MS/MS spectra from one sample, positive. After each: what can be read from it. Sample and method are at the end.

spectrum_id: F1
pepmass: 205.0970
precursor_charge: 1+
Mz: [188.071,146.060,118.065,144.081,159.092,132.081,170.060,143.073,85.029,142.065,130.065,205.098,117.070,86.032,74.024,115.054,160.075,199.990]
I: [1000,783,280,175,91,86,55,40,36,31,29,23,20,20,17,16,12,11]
assignment: ["C11H10NO2+ (loss of NH3)","C9H8NO+ (loss of C2H5NO)","C8H8N+ (loss of C3H5NO2)","C10H10N+ (loss of CH3NO2)","C10H11N2+ (loss of CH2O2)","C9H10N+ (loss of C2H3NO2)","C11H8NO+ (loss of H2O + NH3)",null,null,"C10H8N+ (loss of CH5NO2)","C9H8N+ (loss of C2H5NO2)","precursor",null,null,"C2H4NO2+","C9H7+ (loss of C2H6N2O2)","C10H10NO+ (loss of CH3NO)",null]
Assignment: Level 2: Tryptophan | C11H12N2O2 | [M+H]+ | NC(Cc1c[nH]c2ccccc12)C(=O)O The spectrum does not separate it from O=C(O)CNCc1c[nH]c2ccccc12. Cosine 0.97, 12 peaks. Observed at 0.7 min.

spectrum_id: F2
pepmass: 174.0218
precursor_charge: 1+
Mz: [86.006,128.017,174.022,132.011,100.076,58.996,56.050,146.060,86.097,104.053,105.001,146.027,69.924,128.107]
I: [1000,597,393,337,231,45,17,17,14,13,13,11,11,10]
assignment: ["C3H4NS+ (loss of C3H4O3)","C5H6NOS+ (loss of CH2O2)","precursor","C4H6NO2S+ (loss of C2H2O)",null,"C2H3S+",null,null,null,null,null,null,null,null]
Assignment: Ion formula probably C6H8NO3S+. Possibly formed in the source. (p = 0.54). Observed at 1.1 min.

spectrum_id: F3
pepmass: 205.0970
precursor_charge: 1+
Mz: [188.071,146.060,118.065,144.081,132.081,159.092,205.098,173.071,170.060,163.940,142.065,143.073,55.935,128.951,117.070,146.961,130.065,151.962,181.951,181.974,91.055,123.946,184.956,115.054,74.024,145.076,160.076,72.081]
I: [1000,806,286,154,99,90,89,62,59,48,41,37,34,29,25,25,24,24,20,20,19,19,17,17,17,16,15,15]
assignment: ["C11H10NO2+ (loss of NH3)","C9H8NO+ (loss of C2H5NO)","C8H8N+ from *c1c[nH]c2ccccc12","C10H10N+ (loss of CH3NO2)","C9H10N+ from *Cc1c[nH]c2ccccc12","C10H11N2+ tryptophan immonium","precursor",null,"C11H8NO+ (loss of H2O + NH3)",null,"C10H8N+ (loss of CH5NO2)",null,null,null,"C9H9+ (loss of C2H4N2O2)",null,"C9H8N+ indolylmethyl (quinolinium)",null,null,null,"C7H7+",null,null,"C9H7+ (loss of C2H6N2O2)","C2H4NO2+",null,"C10H10NO+ (loss of CH3NO)",null]
Assignment: [M+H]+ of Tryptophan (C11H12N2O2); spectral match. NC(Cc1c[nH]c2ccccc12)C(=O)O A positional isomer or stereoisomer could give the same spectrum. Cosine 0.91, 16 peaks. Observed at 1.6 min.

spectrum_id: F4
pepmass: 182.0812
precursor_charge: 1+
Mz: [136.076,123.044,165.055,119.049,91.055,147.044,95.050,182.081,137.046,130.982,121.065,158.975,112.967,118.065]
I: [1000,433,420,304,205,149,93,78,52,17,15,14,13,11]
assignment: ["C8H10NO+ (loss of CH2O2)","C7H7O2+ (loss of C2H5NO)","C9H9O3+ (loss of NH3)","C8H7O+ (loss of CH5NO2)","C7H7+ (loss of C2H5NO3)","C9H7O2+ (loss of H2O + NH3)","C6H7O+ (loss of C3H5NO2)","precursor",null,null,null,null,null,null]
Assignment: Ion formula C9H12NO3+; adduct and structure open. (p = 1.00). Observed at 0.9 min.

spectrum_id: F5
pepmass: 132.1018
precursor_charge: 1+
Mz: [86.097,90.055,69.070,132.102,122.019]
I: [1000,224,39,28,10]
assignment: ["C5H12N+ (loss of CH2O2)","C3H8NO2+ (loss of C3H6)",null,"precursor",null]
Assignment: Ion C6H14NO2+, likely [M+H]+ of C6H13NO2; structure open. (p = 0.97). Observed at 0.7 min.
Chance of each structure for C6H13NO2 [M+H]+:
Leucine, CC(C)CC(N)C(=O)O, p=0.28
Isoleucine, CCC(C)C(N)C(=O)O, p=0.06
not listed, p=0.66

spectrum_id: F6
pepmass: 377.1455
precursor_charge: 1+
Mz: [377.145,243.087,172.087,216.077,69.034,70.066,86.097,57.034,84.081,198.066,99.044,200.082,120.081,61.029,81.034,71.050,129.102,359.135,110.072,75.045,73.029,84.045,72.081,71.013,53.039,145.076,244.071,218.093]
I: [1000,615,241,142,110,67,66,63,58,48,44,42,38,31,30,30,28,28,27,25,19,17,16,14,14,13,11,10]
assignment: ["precursor",null,"C10H10N3+","C11H10N3O2+","C4H5O+",null,null,"C3H5O+",null,"C11H8N3O+","C5H7O2+","C11H10N3O+",null,"C2H5O2+","C5H5O+","C4H7O+",null,"C17H19N4O5+ (loss of H2O)",null,"C3H7O2+","C3H5O2+",null,null,"C3H3O2+","C4H5+",null,"C12H10N3O3+",null]
Assignment: Level 2: Riboflavin | C17H20N4O6 | [M+H]+ | Cc1cc2nc3c(=O)[nH]c(=O)nc-3n(CC(O)C(O)C(O)CO)c2cc1C. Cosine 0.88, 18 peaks. Observed at 2.2 min.

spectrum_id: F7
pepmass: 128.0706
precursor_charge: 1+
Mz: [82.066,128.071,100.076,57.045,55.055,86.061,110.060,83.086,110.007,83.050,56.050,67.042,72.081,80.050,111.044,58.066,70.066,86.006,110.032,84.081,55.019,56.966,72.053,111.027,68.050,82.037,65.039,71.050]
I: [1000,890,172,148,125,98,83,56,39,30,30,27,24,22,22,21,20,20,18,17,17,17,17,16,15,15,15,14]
assignment: ["C5H8N+ (loss of CH2O2)","precursor","C5H10NO+ (loss of CO)",null,"C4H7+ (loss of C2H3NO2)","C4H8NO+ (loss of C2H2O)","C6H8NO+ (loss of H2O)",null,null,null,null,null,null,null,null,null,null,null,null,null,null,null,null,null,null,null,null,null]
Assignment: Ion formula C6H10NO2+; adduct and structure open. (p = 1.00). Observed at 0.9 min.

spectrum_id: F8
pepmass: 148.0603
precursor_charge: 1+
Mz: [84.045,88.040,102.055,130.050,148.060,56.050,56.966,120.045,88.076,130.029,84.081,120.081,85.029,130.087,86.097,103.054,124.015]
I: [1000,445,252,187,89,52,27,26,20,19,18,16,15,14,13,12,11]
assignment: ["C4H6NO+ (loss of CH2O2 + H2O)",null,"C4H8NO2+ (loss of CH2O2)","C5H8NO3+ (loss of H2O)","precursor","C3H6N+ (loss of C2H4O4)",null,null,null,null,null,null,"C4H5O2+ (loss of CH5NO2)",null,null,null,null]
Assignment: Formula C5H9NO4, ion [M+H]+. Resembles glutamic acid (C(N)(CCC(=O)O)C(=O)O) but not peak for peak; possibly an isomer. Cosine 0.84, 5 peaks. Observed at 1.2 min.

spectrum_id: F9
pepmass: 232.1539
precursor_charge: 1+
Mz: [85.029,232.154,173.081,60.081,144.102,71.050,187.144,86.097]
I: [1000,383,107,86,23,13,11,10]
assignment: ["C4H5O2+","precursor","C8H13O4+ (loss of C3H9N)","C3H10N+","C7H14NO2+ (loss of C4H8O2)","C4H7O+",null,null]
Assignment: [M]+ of CAR 4:0, C11H22NO4; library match, given at the level the spectrum supports. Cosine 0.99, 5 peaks. Observed at 1.0 min.

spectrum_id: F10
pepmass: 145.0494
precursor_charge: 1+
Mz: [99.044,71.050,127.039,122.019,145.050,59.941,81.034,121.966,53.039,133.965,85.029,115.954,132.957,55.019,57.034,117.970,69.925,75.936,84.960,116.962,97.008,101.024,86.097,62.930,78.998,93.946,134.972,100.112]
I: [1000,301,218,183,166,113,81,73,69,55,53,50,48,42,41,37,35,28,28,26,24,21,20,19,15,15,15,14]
assignment: ["C5H7O2+ (loss of CH2O2)","C4H7O+ (loss of C2H2O3)","C6H7O3+ (loss of H2O)",null,"precursor",null,"C5H5O+ (loss of CH2O2 + H2O)",null,"C4H5+ (loss of C2H4O4)",null,"C4H5O2+ (loss of C2H4O2)",null,null,"C3H3O+ (loss of C3H6O3)","C3H5O+ (loss of C3H4O3)",null,null,null,null,null,null,null,null,null,null,null,null,null]
Assignment: Ion formula C6H9O4+; adduct and structure open. (p = 1.00). Observed at 0.8 min.

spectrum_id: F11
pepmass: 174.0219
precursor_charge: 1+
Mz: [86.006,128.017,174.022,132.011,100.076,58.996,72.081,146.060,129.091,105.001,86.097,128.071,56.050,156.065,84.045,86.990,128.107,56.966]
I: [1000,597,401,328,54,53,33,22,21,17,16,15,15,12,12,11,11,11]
assignment: ["C3H4NS+ (loss of C3H4O3)","C5H6NOS+ (loss of CH2O2)","precursor","C4H6NO2S+ (loss of C2H2O)",null,"C2H3S+",null,null,null,null,null,null,null,null,null,null,null,null]
Assignment: Ion formula C6H8NO3S+; adduct and structure open. (p = 1.00). Observed at 1.5 min.

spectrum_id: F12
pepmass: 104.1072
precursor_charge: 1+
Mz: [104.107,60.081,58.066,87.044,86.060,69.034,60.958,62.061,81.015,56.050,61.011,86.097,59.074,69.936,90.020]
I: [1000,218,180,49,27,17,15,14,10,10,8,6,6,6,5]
assignment: ["precursor","C3H10N+ (loss of C2H4O)","C3H8N+ (loss of C2H6O)",null,null,null,null,"C2H8NO+ (loss of C3H6)",null,"C3H6N+ (loss of C2H8O)",null,null,null,null,null]
Assignment: Ion formula C5H14NO+; adduct and structure open. Possibly formed in the source. (p = 0.98). Observed at 1.0 min.

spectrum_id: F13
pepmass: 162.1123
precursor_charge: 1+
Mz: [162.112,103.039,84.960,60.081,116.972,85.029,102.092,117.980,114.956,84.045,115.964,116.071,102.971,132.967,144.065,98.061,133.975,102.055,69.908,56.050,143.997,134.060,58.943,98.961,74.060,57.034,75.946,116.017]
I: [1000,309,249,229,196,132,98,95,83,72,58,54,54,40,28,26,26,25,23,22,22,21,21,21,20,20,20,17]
assignment: ["precursor","C4H7O3+ (loss of C3H9N)",null,"C3H10N+",null,"C4H5O2+ (loss of C3H11NO)","C5H12NO+ (loss of C2H4O2)",null,null,"C4H6NO+ (loss of C3H10O2)",null,"C5H10NO2+ (loss of C2H6O)",null,null,null,"C5H8NO+ (loss of C2H8O2)",null,"C4H8NO2+ (loss of C3H8O)",null,"C3H6N+",null,null,null,null,"C3H8NO+ (loss of C4H8O2)","C3H5O+",null,null]
Assignment: Ion formula C7H16NO3+; adduct and structure open. (p = 0.96). Observed at 0.8 min.

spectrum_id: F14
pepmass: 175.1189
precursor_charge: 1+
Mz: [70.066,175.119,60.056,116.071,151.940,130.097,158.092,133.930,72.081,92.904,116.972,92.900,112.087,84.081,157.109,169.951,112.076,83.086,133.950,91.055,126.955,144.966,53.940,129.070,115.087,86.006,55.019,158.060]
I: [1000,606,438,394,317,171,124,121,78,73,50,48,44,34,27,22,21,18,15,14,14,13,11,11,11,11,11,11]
assignment: ["C4H8N+","precursor",null,"C5H10NO2+ (loss of CH5N3)",null,"C5H12N3O+ (loss of CH3NO)","C6H12N3O2+ (loss of NH3)",null,"C4H10N+",null,null,null,"C5H10N3+ (loss of CH5NO2)",null,null,null,null,null,null,null,null,null,null,null,"C5H11N2O+ (loss of CH4N2O)",null,null,null]
Assignment: Tentative: Arginine (C6H14N4O2, [M+H]+), N=C(N)NCCCC(N)C(=O)O, or a close isomer. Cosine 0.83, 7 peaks. Observed at 0.8 min.

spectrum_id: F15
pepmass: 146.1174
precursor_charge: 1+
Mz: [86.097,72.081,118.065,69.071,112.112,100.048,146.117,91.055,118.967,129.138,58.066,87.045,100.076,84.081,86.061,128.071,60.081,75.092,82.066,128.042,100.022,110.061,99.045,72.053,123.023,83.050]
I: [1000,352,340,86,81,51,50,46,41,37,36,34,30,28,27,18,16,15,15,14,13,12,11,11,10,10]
assignment: ["C5H12N+ (loss of C2H4O2)","C4H10N+ (loss of C3H6O2)",null,"C5H9+ (loss of C2H7NO2)",null,null,"precursor",null,null,null,null,null,null,null,null,null,null,null,null,null,null,null,null,null,null,null]
Assignment: Ion formula C7H16NO2+; adduct and structure open. Likely class: Carboxylic acids and derivatives. (p = 1.00). Observed at 1.0 min.

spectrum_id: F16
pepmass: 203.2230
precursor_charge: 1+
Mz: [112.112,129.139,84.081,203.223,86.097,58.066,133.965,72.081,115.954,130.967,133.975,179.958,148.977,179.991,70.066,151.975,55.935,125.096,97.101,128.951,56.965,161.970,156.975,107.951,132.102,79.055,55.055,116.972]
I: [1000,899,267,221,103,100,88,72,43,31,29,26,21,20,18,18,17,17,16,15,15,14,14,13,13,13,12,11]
assignment: [null,"C7H17N2+ from *CCCCNCCCN","C5H10N+","precursor",null,"C3H8N+",null,"C4H10N+",null,null,null,null,null,null,"C4H8N+",null,null,null,null,null,null,null,null,null,null,null,null,null]
Assignment: Spermine, C10H26N4, [M+H]+, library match (level 2). SMILES NCCCNCCCCNCCCN. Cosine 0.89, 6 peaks. Observed at 1.4 min.

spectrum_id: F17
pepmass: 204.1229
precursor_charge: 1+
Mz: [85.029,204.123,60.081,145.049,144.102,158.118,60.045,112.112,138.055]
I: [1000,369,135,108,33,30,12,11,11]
assignment: ["C4H5O2+","precursor","C3H10N+","C6H9O4+ (loss of C3H9N)",null,null,null,null,null]
Assignment: Ion formula C9H18NO4+; adduct and structure open. (p = 1.00). Observed at 0.6 min.

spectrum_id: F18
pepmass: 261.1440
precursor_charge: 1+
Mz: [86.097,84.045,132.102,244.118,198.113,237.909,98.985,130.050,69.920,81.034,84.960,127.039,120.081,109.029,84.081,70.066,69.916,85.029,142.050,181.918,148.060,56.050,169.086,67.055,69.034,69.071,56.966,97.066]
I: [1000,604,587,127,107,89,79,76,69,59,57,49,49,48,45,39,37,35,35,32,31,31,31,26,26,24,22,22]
assignment: ["C5H12N+","C4H6NO+","C6H14NO2+","C11H18NO5+ (loss of NH3)","C10H16NO3+ (loss of CH5NO2)",null,null,"C5H8NO3+",null,null,null,null,null,null,null,null,null,null,"C6H8NO3+",null,null,"C3H6N+","C9H13O3+ (loss of C2H8N2O2)",null,null,null,null,null]
Assignment: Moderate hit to gamma-Glutamylleucine, CC(C)CC(N=C(O)CCC(N)C(=O)O)C(=O)O; C11H20N2O5 as [M+H]+. The formula is firmer than the structure. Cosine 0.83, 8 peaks. Observed at 1.5 min.

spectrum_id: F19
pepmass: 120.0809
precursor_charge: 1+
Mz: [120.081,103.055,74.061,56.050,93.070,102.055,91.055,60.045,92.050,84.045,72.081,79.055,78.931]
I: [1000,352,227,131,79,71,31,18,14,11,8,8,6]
assignment: ["precursor","C8H7+ (loss of NH3)",null,"C3H6N+ (loss of C5H4)","C7H9+ (loss of HCN)",null,"C7H7+ (loss of CH3N)",null,"C6H6N+ (loss of C2H4)",null,null,null,null]
Assignment: Ion formula C8H10N+; adduct and structure open. Possibly formed in the source. (p = 1.00). Observed at 0.9 min.

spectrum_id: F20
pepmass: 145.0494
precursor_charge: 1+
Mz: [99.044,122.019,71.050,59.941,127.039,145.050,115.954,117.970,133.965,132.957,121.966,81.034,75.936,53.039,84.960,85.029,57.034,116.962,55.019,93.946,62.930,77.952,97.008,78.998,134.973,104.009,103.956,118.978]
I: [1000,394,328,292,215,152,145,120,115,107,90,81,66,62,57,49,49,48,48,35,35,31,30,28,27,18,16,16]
assignment: ["C5H7O2+ (loss of CH2O2)",null,"C4H7O+ (loss of C2H2O3)",null,"C6H7O3+ (loss of H2O)","precursor",null,null,null,null,null,"C5H5O+ (loss of CH2O2 + H2O)",null,"C4H5+ (loss of C2H4O4)",null,"C4H5O2+ (loss of C2H4O2)","C3H5O+ (loss of C3H4O3)",null,"C3H3O+ (loss of C3H6O3)",null,null,null,null,null,null,null,null,null]
Assignment: Ion formula C6H9O4+; adduct and structure open. (p = 1.00). Observed at 1.7 min.

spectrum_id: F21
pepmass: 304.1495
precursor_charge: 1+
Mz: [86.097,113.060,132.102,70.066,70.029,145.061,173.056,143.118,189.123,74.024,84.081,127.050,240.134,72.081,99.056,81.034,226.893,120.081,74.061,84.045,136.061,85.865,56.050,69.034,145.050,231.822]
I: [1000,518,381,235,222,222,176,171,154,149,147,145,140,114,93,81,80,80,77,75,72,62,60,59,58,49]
assignment: ["C5H12N+","C6H9O2+","C6H14NO2+","C4H8N+","C3H4NO+","C5H9N2O3+","C6H9N2O4+","C7H15N2O+","C8H17N2O3+","C2H4NO2+","C5H10N+","C5H7N2O2+","C11H18N3O3+ (loss of CH2O2 + H2O)","C4H10N+","C4H7N2O+","C5H5O+",null,"C8H10N+","C3H8NO+","C4H6NO+","C4H10NO4+",null,"C3H6N+","C4H5O+","C6H9O4+",null]
Assignment: Ion C12H22N3O6+, likely [M+H]+ of C12H21N3O6; structure open. (p = 0.96). Observed at 1.0 min.
Chance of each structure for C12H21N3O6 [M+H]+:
Asp-Gly-Leu, CC(C)CC(NC(=O)CNC(=O)C(N)CC(=O)O)C(=O)O, p=0.16
Asp-Gly-Ile, CCC(C)C(NC(=O)CNC(=O)C(N)CC(=O)O)C(=O)O, p=0.13
not listed, p=0.71

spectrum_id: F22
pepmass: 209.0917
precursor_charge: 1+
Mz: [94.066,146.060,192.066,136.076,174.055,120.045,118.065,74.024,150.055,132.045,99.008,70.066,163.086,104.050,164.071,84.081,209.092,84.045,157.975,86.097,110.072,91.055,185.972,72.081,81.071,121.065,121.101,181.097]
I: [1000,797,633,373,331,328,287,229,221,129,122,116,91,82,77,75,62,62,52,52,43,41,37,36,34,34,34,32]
assignment: ["C6H8N+ from *c1ccccc1N","C9H8NO+ (loss of CH5NO2)","C10H10NO3+ (loss of NH3)","C8H10NO+ from *CC(=O)c1ccccc1N","C10H8NO2+ (loss of H2O + NH3)","C7H6NO+ from *C(=O)c1ccccc1N","C8H8N+ (loss of C2H5NO3)","C2H4NO2+","C8H8NO2+ (loss of C2H5NO)","C8H6NO+ (loss of C2H7NO2)","C4H3O3+",null,"C9H11N2O+ (loss of CH2O2)","C7H6N+","C9H10NO2+ (loss of CH3NO)",null,"precursor",null,null,null,null,null,null,null,null,null,null,null]
Assignment: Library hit: Kynurenine; C10H12N2O3; [M+H]+; Nc1ccccc1C(=O)CC(N)C(=O)O. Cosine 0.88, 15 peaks. Observed at 0.5 min.

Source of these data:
Organism: Golden Syrian hamster
Mass spectrometer: Q Exactive Plus
Preparation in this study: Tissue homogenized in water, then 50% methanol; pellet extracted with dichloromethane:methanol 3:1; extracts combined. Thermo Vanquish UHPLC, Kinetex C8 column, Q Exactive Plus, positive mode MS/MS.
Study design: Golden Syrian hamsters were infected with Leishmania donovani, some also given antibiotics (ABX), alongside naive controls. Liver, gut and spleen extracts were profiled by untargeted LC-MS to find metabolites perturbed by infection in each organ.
Sample metadata: material: spleen; treatment: antibiotics; health: infected with Leishmania donovani; method: C8 column, positive mode, Q Exactive Plus
Study: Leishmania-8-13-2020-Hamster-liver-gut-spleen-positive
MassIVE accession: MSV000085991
